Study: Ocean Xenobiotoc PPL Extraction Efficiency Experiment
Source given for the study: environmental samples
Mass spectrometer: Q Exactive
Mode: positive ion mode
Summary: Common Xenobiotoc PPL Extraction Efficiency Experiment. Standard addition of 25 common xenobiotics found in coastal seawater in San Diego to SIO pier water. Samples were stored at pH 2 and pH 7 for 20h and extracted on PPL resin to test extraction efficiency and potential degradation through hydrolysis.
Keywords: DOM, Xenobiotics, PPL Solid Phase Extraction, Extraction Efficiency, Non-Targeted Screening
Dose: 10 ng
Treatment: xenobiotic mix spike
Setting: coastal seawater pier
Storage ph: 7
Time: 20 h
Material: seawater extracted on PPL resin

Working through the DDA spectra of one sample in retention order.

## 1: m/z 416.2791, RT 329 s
{"ions": [[416.282, 100, "C25H38NO4+ precursor"], [398.269, 35, "C25H36NO3+ (H2O lost)"], [274.216, 21, "C18H28NO+"], [190.159, 18, "C13H20N+"], [138.128, 5, "C9H16N+"], [177.151, 4, "C12H19N+•"], [380.259, 4, "C25H34NO2+ (2 H2O lost)"], [162.128, 4, "C11H16N+"], [188.143, 4, "C13H18N+"], [178.159, 3, "C12H20N+"]]}
Likely formula C25H37NO4 ([M+H]+, ion C25H38NO4+).
Structure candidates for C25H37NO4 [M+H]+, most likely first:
Phomacin C, CC1=CC2C=C(C)C(C)C3C(CC(C)C)NC(=O)C23C(=O)C=CC(O)CC(CO)C1, p=0.09
Cytochrysin B, CC1=CC2C=C(C)C(C)C3C(CC(C)C)NC(=O)C23OC(=O)C=CC(O)CC(C)C1, p=0.04
other, p=0.87

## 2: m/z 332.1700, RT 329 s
{"ions": [[169.086, 100, "C9H13O3+"], [167.107, 51, "C10H15O2+"], [109.065, 42, "C7H9O+"], [111.044, 40, "C6H7O2+"], [255.122, 32, "C13H19O5+ (C2H7NO2 lost)"], [191.107, 30, "C12H15O2+"], [101.060, 29, "C5H9O2+"], [209.117, 28, "C12H17O3+"], [237.112, 27, "C13H17O4+ (C2H9NO3 lost)"], [291.120, 25]]}
Likely formula C15H22O7 ([M+NH4]+, ion C15H26NO7+).

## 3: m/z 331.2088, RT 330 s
{"ions": [[331.209, 100, "C15H32NaO6+ precursor"], [149.096, 4, "C10H13O+"], [285.150, 3], [119.086, 2, "C9H11+"], [267.139, 2], [195.102, 2], [157.101, 2, "C12H13+"], [93.070, 2, "C7H9+"], [107.086, 2, "C8H11+"], [95.086, 2, "C7H11+"]]}
Likely formula C15H32O6 ([M+Na]+, ion C15H32NaO6+). This ion alone may not settle the call.

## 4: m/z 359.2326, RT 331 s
{"ions": [[359.233, 100, "C21H31N2O3+ precursor"], [205.133, 83, "C12H17N2O+"], [149.096, 30, "C10H13O+"], [133.101, 23], [161.096, 22, "C11H13O+"], [164.107, 22, "C10H14NO+"], [135.080, 20, "C9H11O+"], [107.086, 19, "C8H11+"], [122.097, 18, "C8H12N+"], [176.107, 16, "C11H14NO+"]]}
The ion is C21H31N2O3+.

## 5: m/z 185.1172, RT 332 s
{"ions": [[111.081, 100, "C7H11O+ (C3H6O2 lost)"], [121.101, 18], [167.107, 17, "C10H15O2+ (H2O lost)"], [93.070, 13, "C7H9+ (C3H8O3 lost)"], [139.112, 11, "C9H15O+ (CH2O2 lost)"], [107.086, 10, "C8H11+ (C2H6O3 lost)"], [149.096, 8, "C10H13O+ (2 H2O lost)"], [83.086, 7, "C6H11+"], [84.960, 7], [81.070, 5, "C6H9+"]]}
Likely formula C10H16O3 ([M+H]+, ion C10H17O3+).
